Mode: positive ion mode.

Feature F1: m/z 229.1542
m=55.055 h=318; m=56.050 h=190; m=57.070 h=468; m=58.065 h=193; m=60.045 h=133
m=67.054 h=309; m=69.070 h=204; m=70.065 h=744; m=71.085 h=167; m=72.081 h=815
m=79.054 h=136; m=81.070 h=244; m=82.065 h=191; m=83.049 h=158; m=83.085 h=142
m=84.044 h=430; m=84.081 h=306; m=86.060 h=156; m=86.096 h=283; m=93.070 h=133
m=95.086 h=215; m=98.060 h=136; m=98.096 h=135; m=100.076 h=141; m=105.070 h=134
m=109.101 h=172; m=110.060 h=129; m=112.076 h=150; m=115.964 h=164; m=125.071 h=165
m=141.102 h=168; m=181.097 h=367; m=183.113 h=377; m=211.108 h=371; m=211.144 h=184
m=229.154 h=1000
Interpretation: Composition C11H21N2O3+; not identified further. Estimated probability 1.00. Observed at 9 s.
Candidates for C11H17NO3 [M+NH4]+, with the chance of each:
30% isoproterenol, CC(C)NCC(O)c1ccc(O)c(O)c1
70% other
Peak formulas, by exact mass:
229.154 = C11H21N2O3+ precursor
211.144 = C11H19N2O2+ loss of H2O
183.113 = C9H15N2O2+ loss of C2H6O
181.097 = C9H13N2O2+ loss of C2H8O
141.102 = C7H13N2O+ loss of C4H8O2
125.071 = C6H9N2O+
112.076 = C6H10NO+
110.060 = C6H8NO+
109.101 = C8H13+
105.070 = C8H9+
100.076 = C5H10NO+
98.096 = C6H12N+
98.060 = C5H8NO+
95.086 = C7H11+
93.070 = C7H9+
86.096 = C5H12N+
86.060 = C4H8NO+
84.081 = C5H10N+
84.044 = C4H6NO+
83.085 = C6H11+
83.049 = C5H7O+
82.065 = C5H8N+
81.070 = C6H9+
79.054 = C6H7+
72.081 = C4H10N+
71.085 = C5H11+
70.065 = C4H8N+
69.070 = C5H9+
67.054 = C5H7+
60.045 = C2H6NO+
58.065 = C3H8N+
57.070 = C4H9+
56.050 = C3H6N+
55.055 = C4H7+

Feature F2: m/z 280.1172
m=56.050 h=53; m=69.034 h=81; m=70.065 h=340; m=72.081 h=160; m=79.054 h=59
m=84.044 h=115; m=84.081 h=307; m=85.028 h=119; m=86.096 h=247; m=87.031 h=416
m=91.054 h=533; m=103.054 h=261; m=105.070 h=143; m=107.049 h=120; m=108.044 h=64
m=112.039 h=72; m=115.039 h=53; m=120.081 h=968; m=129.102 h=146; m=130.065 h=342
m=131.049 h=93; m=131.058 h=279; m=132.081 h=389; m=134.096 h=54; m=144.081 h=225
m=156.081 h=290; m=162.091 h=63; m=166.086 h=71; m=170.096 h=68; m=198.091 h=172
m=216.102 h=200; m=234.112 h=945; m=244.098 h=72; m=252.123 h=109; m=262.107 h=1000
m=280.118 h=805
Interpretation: Composition C14H18NO5+; not identified further. Likely class: Carboxylic acids and derivatives. Estimated probability 0.99. Observed at 47 s.
Peak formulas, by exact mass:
280.118 = C14H18NO5+ precursor
262.107 = C14H16NO4+ loss of H2O
252.123 = C13H18NO4+ loss of CO
244.098 = C14H14NO3+ loss of 2 H2O
234.112 = C13H16NO3+ loss of CH2O2
216.102 = C13H14NO2+ loss of CH2O2 + H2O
198.091 = C13H12NO+ loss of CH6O4
170.096 = C12H12N+
166.086 = C9H12NO2+
162.091 = C10H12NO+
156.081 = C11H10N+
144.081 = C10H10N+
134.096 = C9H12N+
132.081 = C9H10N+
131.049 = C9H7O+
130.065 = C9H8N+
120.081 = C8H10N+
115.039 = C5H7O3+
112.039 = C5H6NO2+
108.044 = C6H6NO+
107.049 = C7H7O+
105.070 = C8H9+
103.054 = C8H7+
91.054 = C7H7+
86.096 = C5H12N+
85.028 = C4H5O2+
84.081 = C5H10N+
84.044 = C4H6NO+
79.054 = C6H7+
72.081 = C4H10N+
70.065 = C4H8N+
69.034 = C4H5O+
56.050 = C3H6N+

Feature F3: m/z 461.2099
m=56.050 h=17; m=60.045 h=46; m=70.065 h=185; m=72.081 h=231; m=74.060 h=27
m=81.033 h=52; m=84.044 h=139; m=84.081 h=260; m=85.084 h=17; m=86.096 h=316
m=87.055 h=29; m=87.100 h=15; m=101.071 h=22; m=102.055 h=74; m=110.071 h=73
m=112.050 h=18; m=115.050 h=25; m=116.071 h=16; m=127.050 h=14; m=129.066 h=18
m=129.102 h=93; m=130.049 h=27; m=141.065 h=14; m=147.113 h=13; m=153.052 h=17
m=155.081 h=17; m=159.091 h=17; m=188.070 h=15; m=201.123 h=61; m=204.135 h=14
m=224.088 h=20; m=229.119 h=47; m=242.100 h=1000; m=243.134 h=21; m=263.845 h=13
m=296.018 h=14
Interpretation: Composition C18H34N2NaO10+; not identified further. Estimated probability 0.92. Observed at 62 s.
Peak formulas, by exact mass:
242.100 = C9H17NNaO5+
229.119 = C10H17N2O4+
201.123 = C9H17N2O3+
129.102 = C6H13N2O+
102.055 = C4H8NO2+
86.096 = C5H12N+
84.081 = C5H10N+
84.044 = C4H6NO+
81.033 = C5H5O+
72.081 = C4H10N+
70.065 = C4H8N+
60.045 = C2H6NO+

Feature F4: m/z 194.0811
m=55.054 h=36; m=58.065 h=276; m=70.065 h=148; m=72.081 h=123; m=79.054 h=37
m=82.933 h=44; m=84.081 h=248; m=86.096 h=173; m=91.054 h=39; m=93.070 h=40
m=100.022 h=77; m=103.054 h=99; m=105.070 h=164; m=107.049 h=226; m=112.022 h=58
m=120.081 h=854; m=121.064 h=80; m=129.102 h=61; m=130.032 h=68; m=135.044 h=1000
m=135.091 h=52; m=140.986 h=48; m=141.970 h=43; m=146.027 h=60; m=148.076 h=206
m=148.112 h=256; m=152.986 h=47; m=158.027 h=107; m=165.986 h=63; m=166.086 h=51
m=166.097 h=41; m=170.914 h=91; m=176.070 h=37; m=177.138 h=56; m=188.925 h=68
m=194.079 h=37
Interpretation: Ion C10H12NO3+, likely [M+H]+ of C10H11NO3; structure open. Estimated probability 0.92. Observed at 66 s.
Candidates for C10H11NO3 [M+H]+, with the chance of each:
21% N-Formyl-phenylalanine, O=CNC(Cc1ccccc1)C(=O)O
4% Phenylacetylglycine, O=C(O)CNC(=O)Cc1ccccc1
75% other
Peak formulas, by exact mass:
194.079 = C10H12NO3+ precursor
166.086 = C9H12NO2+ loss of CO
148.076 = C9H10NO+ loss of CH2O2
135.044 = C8H7O2+ loss of C2H5NO
121.064 = C8H9O+ loss of C2H3NO2
120.081 = C8H10N+ loss of C2H2O3
107.049 = C7H7O+ loss of C3H5NO2
105.070 = C8H9+ loss of C2H3NO3
103.054 = C8H7+ loss of C2H5NO3
70.065 = C4H8N+
58.065 = C3H8N+

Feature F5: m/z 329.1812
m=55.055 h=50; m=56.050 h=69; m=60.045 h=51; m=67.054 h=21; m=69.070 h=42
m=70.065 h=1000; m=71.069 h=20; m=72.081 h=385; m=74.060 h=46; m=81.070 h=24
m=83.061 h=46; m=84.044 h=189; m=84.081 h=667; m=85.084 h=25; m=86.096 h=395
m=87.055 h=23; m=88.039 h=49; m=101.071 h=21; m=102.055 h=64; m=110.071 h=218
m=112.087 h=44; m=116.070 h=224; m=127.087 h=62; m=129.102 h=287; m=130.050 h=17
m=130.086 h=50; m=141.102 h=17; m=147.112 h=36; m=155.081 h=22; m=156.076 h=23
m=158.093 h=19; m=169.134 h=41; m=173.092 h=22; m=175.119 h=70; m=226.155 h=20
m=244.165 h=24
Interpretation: Ion C14H25N4O5+, likely [M+H]+ of C14H24N4O5; structure open. Likely class: Polypeptides. Estimated probability 0.96. Observed at 78 s.
Candidates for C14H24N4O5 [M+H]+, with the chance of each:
17% CC(C)C(NC(=O)CNC(=O)C1CCCN1)C(=O)NCC(=O)O (in silico)
4% CC(C)C(NC(=O)CNC(=O)CNC(=O)C1CCCN1)C(=O)O
79% other
Peak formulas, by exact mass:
175.119 = C6H15N4O2+
169.134 = C9H17N2O+
130.086 = C6H12NO2+
129.102 = C6H13N2O+
127.087 = C6H11N2O+
116.070 = C5H10NO2+
112.087 = C5H10N3+
110.071 = C5H8N3+
102.055 = C4H8NO2+
88.039 = C3H6NO2+
86.096 = C5H12N+
84.081 = C5H10N+
84.044 = C4H6NO+
83.061 = C4H7N2+
74.060 = C3H8NO+
72.081 = C4H10N+
70.065 = C4H8N+
69.070 = C5H9+
60.045 = C2H6NO+
56.050 = C3H6N+
55.055 = C4H7+

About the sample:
Organism or sample type: Mus musculus
Acquired on: Q Exactive
Preparation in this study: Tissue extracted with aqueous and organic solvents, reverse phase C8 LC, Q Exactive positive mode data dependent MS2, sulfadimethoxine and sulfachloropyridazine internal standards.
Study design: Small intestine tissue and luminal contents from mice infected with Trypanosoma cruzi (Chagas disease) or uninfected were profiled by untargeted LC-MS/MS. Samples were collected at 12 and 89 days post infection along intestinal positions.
Sample metadata: setting: jejunum; method: C8 reverse phase, positive mode, Q Exactive ddMS2; distance from anus: 35 cm; material: small intestine tissue; treatment: uninfected control; time: 12 days post infection; health: healthy
Project: Mice GIMap Small-Intestine Positive
Repository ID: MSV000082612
